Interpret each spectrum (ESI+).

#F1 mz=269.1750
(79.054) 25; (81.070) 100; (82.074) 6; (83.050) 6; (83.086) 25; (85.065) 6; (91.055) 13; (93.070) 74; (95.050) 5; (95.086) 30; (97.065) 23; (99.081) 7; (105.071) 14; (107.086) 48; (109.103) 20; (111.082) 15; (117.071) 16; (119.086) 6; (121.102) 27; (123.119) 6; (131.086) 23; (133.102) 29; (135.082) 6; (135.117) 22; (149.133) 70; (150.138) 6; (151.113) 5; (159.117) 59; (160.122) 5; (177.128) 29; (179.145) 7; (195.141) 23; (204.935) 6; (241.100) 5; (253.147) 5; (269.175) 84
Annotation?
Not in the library, but it fragments like 1,4-dioxacyclohexadecane-5,16-dione (O=C1CCCCCCCCCCC(=O)OCCO1) offset by +12.0000 = +C. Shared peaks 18, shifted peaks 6. That gives C15H24O4 ([M+H]+). The scaffold is a hypothesis. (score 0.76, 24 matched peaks). Observed at 3.8 min.
Peaks:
79.054 C6H7+
81.070 C6H9+
83.086 C6H11+
91.055 C7H7+
93.070 C7H9+
95.086 C7H11+
97.065 C6H9O+
107.086 C8H11+
119.086 C9H11+
131.086 C10H11+
135.117 C10H15+
149.133 C11H17+
159.117 C12H15+
177.128 C12H17O+ loss of C3H8O3
269.175 precursor

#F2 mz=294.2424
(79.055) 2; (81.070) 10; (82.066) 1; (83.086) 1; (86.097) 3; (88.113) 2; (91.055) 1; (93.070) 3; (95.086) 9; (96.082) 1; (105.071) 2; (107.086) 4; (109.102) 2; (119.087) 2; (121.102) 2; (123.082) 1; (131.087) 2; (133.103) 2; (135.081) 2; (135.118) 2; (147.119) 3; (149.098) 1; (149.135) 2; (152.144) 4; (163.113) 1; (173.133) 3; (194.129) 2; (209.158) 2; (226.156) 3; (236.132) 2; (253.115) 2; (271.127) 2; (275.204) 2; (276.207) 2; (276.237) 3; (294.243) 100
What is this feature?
The ion is C18H32NO2+. Observed at 3.8 min.
Peaks:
79.055 C6H7+
81.070 C6H9+
82.066 C5H8N+
83.086 C6H11+
86.097 C5H12N+
88.113 C5H14N+
91.055 C7H7+
93.070 C7H9+
95.086 C7H11+
96.082 C6H10N+
107.086 C8H11+
135.081 C9H11O+
152.144 C10H18N+
294.243 precursor

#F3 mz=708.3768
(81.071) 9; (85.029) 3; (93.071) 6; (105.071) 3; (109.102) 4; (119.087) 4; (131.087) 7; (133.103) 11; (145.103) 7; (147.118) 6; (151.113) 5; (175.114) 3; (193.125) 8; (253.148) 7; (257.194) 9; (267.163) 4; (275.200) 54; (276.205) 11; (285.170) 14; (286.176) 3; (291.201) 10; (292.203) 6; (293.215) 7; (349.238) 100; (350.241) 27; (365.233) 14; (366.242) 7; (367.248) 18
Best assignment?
C33H58NO15+; most likely C33H54O15 as [M+NH4]+. No structure assigned. Observed at 3.9 min.
Structure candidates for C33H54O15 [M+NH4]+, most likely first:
0.11 CCC=CCC1C(=O)C=CC1CCCCCCCC(=O)OC(CO)COC1OC(COC2OC(CO)C(O)C(O)C2O)C(O)C(O)C1O
0.04 CCC=CCC1C(=O)C=CC1CCCCCCCC(=O)OCC(O)COC1OC(COC2OC(CO)C(O)C(O)C2O)C(O)C(O)C1O (in silico)
0.85 other
Peaks:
81.071 C6H9+
93.071 C7H9+
275.200 C18H27O2+
285.170 C15H25O5+
349.238 C21H33O4+
365.233 C21H33O5+
366.242 C24H32NO2+
367.248 C21H35O5+

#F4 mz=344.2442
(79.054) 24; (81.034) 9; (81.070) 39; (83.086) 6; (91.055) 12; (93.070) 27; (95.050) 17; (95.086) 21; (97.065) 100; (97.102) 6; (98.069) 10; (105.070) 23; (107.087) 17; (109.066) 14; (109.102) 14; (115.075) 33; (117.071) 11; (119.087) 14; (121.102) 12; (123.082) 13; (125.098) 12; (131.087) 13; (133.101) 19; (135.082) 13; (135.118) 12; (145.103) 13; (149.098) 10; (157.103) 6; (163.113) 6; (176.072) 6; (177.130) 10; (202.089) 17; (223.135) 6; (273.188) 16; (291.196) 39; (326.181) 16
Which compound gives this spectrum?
C18H34NO5+; most likely C18H30O5 as [M+NH4]+. No structure assigned. Observed at 3.9 min.
Peaks:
79.054 C6H7+
81.034 C5H5O+
81.070 C6H9+
83.086 C6H11+
91.055 C7H7+
93.070 C7H9+
95.050 C6H7O+
95.086 C7H11+
97.065 C6H9O+
97.102 C7H13+
105.070 C8H9+
115.075 C6H11O2+
291.196 C18H27O3+ loss of 2 H2O + NH3

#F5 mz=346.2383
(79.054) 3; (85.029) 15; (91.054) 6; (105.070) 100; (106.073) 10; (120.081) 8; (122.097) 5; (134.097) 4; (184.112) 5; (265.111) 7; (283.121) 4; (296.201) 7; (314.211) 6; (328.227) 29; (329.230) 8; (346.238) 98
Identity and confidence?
C21H32NO3+; most likely C21H31NO3 as [M+H]+. No structure assigned. Observed at 4.0 min.
Peaks:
85.029 C4H5O2+
91.054 C7H7+
105.070 C8H9+
120.081 C8H10N+
122.097 C8H12N+
184.112 C13H14N+
296.201 C20H26NO+ loss of CH6O2
314.211 C20H28NO2+ loss of CH4O
328.227 C21H30NO2+ loss of H2O
346.238 precursor

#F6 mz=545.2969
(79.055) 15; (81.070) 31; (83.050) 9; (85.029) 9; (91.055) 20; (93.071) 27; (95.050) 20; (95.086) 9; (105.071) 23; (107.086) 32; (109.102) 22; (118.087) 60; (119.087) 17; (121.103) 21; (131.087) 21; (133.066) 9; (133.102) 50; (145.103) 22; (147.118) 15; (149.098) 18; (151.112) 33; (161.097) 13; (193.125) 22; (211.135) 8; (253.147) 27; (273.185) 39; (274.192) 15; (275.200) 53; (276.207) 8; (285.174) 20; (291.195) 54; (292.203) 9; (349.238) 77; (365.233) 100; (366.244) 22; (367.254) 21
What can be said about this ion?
The ion is C27H45O11+. Observed at 4.2 min.
Peaks:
79.055 C6H7+
81.070 C6H9+
83.050 C5H7O+
85.029 C4H5O2+
91.055 C7H7+
93.071 C7H9+
95.050 C6H7O+
95.086 C7H11+
107.086 C8H11+
133.066 C9H9O+
151.112 C10H15O+
273.185 C18H25O2+
274.192 C18H26O2+•
275.200 C18H27O2+
291.195 C18H27O3+
349.238 C21H33O4+
365.233 C21H33O5+

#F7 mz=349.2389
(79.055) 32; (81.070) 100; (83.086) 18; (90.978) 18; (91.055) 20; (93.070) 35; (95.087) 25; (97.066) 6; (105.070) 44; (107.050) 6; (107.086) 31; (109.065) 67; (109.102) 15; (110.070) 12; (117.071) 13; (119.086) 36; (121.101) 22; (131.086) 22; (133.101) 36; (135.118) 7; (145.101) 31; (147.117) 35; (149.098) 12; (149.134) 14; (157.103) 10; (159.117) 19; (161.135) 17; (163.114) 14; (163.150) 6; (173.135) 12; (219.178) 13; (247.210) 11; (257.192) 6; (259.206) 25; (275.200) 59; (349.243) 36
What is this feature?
The ion is C21H33O4+. Observed at 4.4 min.
Structure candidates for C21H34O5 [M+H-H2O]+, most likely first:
0.38 CCC=CCC1C(=O)C=CC1CCCCCCCC(=O)OCC(O)CO
0.62 other
Peaks:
79.055 C6H7+
81.070 C6H9+
83.086 C6H11+
91.055 C7H7+
93.070 C7H9+
95.087 C7H11+
97.066 C6H9O+
105.070 C8H9+
107.050 C7H7O+
107.086 C8H11+
109.065 C7H9O+
119.086 C9H11+
131.086 C10H11+
135.118 C10H15+
145.101 C11H13+
147.117 C11H15+
159.117 C12H15+
259.206 C18H27O+ loss of C3H6O3
275.200 C18H27O2+ loss of C3H6O2

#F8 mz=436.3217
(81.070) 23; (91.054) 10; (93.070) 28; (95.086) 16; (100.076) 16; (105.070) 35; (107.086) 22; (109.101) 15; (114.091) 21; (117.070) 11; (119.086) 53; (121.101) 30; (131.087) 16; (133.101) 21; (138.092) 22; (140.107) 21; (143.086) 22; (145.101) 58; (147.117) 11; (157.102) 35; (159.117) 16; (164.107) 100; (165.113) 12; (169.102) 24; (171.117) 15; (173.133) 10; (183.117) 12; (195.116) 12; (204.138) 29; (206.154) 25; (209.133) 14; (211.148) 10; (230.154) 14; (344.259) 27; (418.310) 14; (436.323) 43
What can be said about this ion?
Level 4: C29H42NO2+. Observed at 4.7 min.
Peaks:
81.070 C6H9+
91.054 C7H7+
93.070 C7H9+
95.086 C7H11+
100.076 C5H10NO+
105.070 C8H9+
107.086 C8H11+
109.101 C8H13+
114.091 C6H12NO+
117.070 C9H9+
119.086 C9H11+
138.092 C8H12NO+
140.107 C8H14NO+
143.086 C11H11+
145.101 C11H13+
147.117 C11H15+
157.102 C12H13+
159.117 C12H15+
164.107 C10H14NO+
169.102 C13H13+
171.117 C13H15+
173.133 C13H17+
183.117 C14H15+
195.116 C15H15+
204.138 C13H18NO+
206.154 C13H20NO+
209.133 C16H17+
211.148 C16H19+
230.154 C15H20NO+
344.259 C22H34NO2+ loss of C7H8
418.310 C29H40NO+ loss of H2O
436.323 precursor

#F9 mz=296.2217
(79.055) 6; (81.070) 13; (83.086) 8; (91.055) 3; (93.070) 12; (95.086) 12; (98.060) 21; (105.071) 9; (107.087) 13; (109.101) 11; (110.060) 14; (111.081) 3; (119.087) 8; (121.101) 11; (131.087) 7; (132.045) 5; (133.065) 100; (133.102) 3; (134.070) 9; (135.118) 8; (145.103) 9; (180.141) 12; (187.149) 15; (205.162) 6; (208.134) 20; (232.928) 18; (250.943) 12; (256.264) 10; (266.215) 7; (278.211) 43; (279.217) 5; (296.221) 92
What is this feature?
The ion is C17H30NO3+. Observed at 4.8 min.
Peaks:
79.055 C6H7+
81.070 C6H9+
83.086 C6H11+
93.070 C7H9+
95.086 C7H11+
98.060 C5H8NO+
109.101 C8H13+
110.060 C6H8NO+
132.045 C8H6NO+
133.065 C9H9O+
187.149 C14H19+
208.134 C12H18NO2+ loss of C5H12O
278.211 C17H28NO2+ loss of H2O
296.221 precursor

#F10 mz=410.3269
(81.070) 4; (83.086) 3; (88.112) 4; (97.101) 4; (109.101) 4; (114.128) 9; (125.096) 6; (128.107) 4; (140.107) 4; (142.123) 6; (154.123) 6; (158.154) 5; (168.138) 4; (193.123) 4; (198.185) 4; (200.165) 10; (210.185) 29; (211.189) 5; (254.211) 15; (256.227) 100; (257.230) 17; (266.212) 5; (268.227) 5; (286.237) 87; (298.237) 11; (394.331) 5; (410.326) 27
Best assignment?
C24H44NO4+; most likely C24H43NO4 as [M+H]+. No structure assigned. Observed at 4.8 min.
Peaks:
88.112 C5H14N+
97.101 C7H13+
109.101 C8H13+
114.128 C7H16N+
125.096 C8H13O+
128.107 C7H14NO+
140.107 C8H14NO+
142.123 C8H16NO+
154.123 C9H16NO+
158.154 C9H20NO+
193.123 C12H17O2+
200.165 C11H22NO2+
210.185 C13H24NO+
254.211 C15H28NO2+
256.227 C15H30NO2+
266.212 C16H28NO2+
268.227 C16H30NO2+
286.237 C16H32NO3+
298.237 C17H32NO3+
410.326 precursor

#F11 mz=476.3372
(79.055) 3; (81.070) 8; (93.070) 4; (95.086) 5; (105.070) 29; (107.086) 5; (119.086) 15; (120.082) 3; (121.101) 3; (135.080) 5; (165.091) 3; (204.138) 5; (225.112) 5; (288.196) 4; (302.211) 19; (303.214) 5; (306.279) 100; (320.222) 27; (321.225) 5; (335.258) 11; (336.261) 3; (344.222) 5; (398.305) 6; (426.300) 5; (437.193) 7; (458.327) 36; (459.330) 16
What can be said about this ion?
The ion is C28H46NO5+. Observed at 4.9 min.
Peaks:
81.070 C6H9+
93.070 C7H9+
95.086 C7H11+
105.070 C8H9+
107.086 C8H11+
119.086 C9H11+
135.080 C9H11O+
204.138 C13H18NO+
225.112 C12H17O4+
288.196 C18H26NO2+
302.211 C19H28NO2+
306.279 C20H36NO+
320.222 C19H30NO3+
335.258 C21H35O3+
344.222 C21H30NO3+
398.305 C26H40NO2+ loss of C2H6O3
426.300 C27H40NO3+ loss of CH6O2
458.327 C28H44NO4+ loss of H2O

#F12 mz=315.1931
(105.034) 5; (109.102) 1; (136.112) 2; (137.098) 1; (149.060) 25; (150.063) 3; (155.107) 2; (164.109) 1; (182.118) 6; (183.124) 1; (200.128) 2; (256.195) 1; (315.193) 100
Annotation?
The ion is C18H28NaO3+. Another ion of the same compound would help confirm this. Observed at 5.0 min.
Peaks:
105.034 C7H5O+
149.060 C9H9O2+
155.107 C9H15O2+
315.193 precursor

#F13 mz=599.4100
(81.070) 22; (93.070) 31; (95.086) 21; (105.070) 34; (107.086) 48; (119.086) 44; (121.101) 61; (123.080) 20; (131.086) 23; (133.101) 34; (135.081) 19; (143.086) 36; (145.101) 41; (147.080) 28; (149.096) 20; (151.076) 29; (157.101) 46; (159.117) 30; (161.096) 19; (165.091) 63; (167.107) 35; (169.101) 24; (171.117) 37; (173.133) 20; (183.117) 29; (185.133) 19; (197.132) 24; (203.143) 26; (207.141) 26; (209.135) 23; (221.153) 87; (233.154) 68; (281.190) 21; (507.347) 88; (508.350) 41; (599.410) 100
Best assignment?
The ion is C40H55O4+. Observed at 5.1 min.
Peaks:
81.070 C6H9+
93.070 C7H9+
95.086 C7H11+
105.070 C8H9+
107.086 C8H11+
119.086 C9H11+
123.080 C8H11O+
131.086 C10H11+
135.081 C9H11O+
143.086 C11H11+
145.101 C11H13+
147.080 C10H11O+
149.096 C10H13O+
151.076 C9H11O2+
157.101 C12H13+
159.117 C12H15+
161.096 C11H13O+
165.091 C10H13O2+
167.107 C10H15O2+
169.101 C13H13+
171.117 C13H15+
173.133 C13H17+
183.117 C14H15+
185.133 C14H17+
197.132 C15H17+
203.143 C14H19O+
221.153 C14H21O2+
233.154 C15H21O2+
281.190 C20H25O+
507.347 C33H47O4+ loss of C7H8
599.410 precursor

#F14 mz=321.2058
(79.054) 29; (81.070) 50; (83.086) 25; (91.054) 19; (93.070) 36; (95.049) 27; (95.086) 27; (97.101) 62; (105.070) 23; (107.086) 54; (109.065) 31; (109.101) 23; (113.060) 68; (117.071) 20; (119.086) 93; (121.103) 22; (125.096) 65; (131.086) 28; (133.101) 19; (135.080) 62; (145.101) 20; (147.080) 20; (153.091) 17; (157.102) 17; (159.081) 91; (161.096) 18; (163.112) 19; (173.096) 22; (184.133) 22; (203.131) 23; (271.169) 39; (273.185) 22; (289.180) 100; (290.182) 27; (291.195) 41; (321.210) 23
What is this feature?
C19H29O4+; most likely C19H28O4 as [M+H]+. No structure assigned. Observed at 5.1 min.
Peaks:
79.054 C6H7+
81.070 C6H9+
83.086 C6H11+
91.054 C7H7+
93.070 C7H9+
95.049 C6H7O+
95.086 C7H11+
97.101 C7H13+
105.070 C8H9+
107.086 C8H11+
109.065 C7H9O+
109.101 C8H13+
113.060 C6H9O2+
119.086 C9H11+
125.096 C8H13O+
131.086 C10H11+
135.080 C9H11O+
145.101 C11H13+
147.080 C10H11O+
153.091 C9H13O2+
157.102 C12H13+
159.081 C11H11O+
161.096 C11H13O+
163.112 C11H15O+
173.096 C12H13O+
271.169 C18H23O2+ loss of CH6O2
273.185 C18H25O2+ loss of CH4O2
289.180 C18H25O3+ loss of CH4O
291.195 C18H27O3+ loss of CH2O

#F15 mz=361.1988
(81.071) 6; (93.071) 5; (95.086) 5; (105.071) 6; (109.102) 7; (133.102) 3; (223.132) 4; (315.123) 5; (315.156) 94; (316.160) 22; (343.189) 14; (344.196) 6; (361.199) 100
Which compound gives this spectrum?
C19H30NaO5+; most likely C19H30O5 as [M+Na]+. No structure assigned. Observed at 5.1 min.
Peaks:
81.071 C6H9+
93.071 C7H9+
95.086 C7H11+
315.156 C17H24NaO4+ loss of C2H6O
343.189 C19H28NaO4+ loss of H2O
361.199 precursor

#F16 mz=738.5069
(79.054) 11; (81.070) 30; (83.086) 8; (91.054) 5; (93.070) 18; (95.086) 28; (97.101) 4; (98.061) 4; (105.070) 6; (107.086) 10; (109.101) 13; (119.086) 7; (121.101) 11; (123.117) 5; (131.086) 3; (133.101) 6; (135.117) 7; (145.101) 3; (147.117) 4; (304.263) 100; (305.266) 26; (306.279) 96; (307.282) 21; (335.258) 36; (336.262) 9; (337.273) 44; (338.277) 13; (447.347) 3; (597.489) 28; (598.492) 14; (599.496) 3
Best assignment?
C41H73NO8P+; most likely C41H72NO8P as [M+H]+. No structure assigned. Observed at 5.1 min.
Structure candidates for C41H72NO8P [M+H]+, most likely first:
0.30 CCC=CCC=CCC=CCCCCCCCC(=O)OCC(O)COP(=O)(O)OCCNC(=O)CCCCCCCC=CCC=CCCCCC
0.70 other
Peaks:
79.054 C6H7+
81.070 C6H9+
83.086 C6H11+
91.054 C7H7+
93.070 C7H9+
95.086 C7H11+
97.101 C7H13+
105.070 C8H9+
107.086 C8H11+
109.101 C8H13+
119.086 C9H11+
123.117 C9H15+
135.117 C10H15+
304.263 C20H34NO+
306.279 C20H36NO+
335.258 C21H35O3+
337.273 C21H37O3+
597.489 C39H65O4+

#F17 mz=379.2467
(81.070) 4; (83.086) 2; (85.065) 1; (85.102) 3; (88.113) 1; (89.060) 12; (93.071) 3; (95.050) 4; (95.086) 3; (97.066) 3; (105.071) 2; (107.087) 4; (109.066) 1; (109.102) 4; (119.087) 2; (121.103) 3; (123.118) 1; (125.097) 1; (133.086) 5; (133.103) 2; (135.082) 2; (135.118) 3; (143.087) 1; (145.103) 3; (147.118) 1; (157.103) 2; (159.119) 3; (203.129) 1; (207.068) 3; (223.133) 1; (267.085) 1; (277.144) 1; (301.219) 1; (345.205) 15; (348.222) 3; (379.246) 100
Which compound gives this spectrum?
C20H36NaO5+; most likely C20H36O5 as [M+Na]+. No structure assigned. Likely class: Prenol lipids. Observed at 5.2 min.
Peaks:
81.070 C6H9+
83.086 C6H11+
85.065 C5H9O+
85.102 C6H13+
93.071 C7H9+
95.050 C6H7O+
95.086 C7H11+
97.066 C6H9O+
105.071 C8H9+
109.066 C7H9O+
223.133 C13H19O3+
379.246 precursor

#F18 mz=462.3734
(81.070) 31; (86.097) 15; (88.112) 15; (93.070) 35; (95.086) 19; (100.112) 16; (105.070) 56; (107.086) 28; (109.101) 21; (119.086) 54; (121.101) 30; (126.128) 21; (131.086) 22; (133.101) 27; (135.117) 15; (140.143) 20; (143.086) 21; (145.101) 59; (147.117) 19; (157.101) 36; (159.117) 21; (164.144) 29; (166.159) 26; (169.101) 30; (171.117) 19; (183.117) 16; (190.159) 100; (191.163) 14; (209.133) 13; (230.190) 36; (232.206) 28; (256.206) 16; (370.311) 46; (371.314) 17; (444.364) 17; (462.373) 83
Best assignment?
Formula C32H47NO ([M+H]+), rings plus double bonds: 10. No structure assigned. Observed at 5.2 min.
Peaks:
81.070 C6H9+
86.097 C5H12N+
88.112 C5H14N+
93.070 C7H9+
95.086 C7H11+
100.112 C6H14N+
105.070 C8H9+
107.086 C8H11+
109.101 C8H13+
119.086 C9H11+
126.128 C8H16N+
131.086 C10H11+
135.117 C10H15+
140.143 C9H18N+
143.086 C11H11+
145.101 C11H13+
147.117 C11H15+
157.101 C12H13+
159.117 C12H15+
164.144 C11H18N+
166.159 C11H20N+
169.101 C13H13+
171.117 C13H15+
183.117 C14H15+
190.159 C13H20N+
209.133 C16H17+
230.190 C16H24N+
232.206 C16H26N+
256.206 C18H26N+
370.311 C25H40NO+ loss of C7H8
444.364 C32H46N+ loss of H2O
462.373 precursor

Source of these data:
Organism or sample type: Zea mays
Acquired on: Q-Exactive
Preparation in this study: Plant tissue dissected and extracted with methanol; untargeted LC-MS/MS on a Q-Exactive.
Sample metadata: treatment: untreated control; material: corn plant tissue; extract: methanol
Dataset: Corn-Bacillus Interaction V
MassIVE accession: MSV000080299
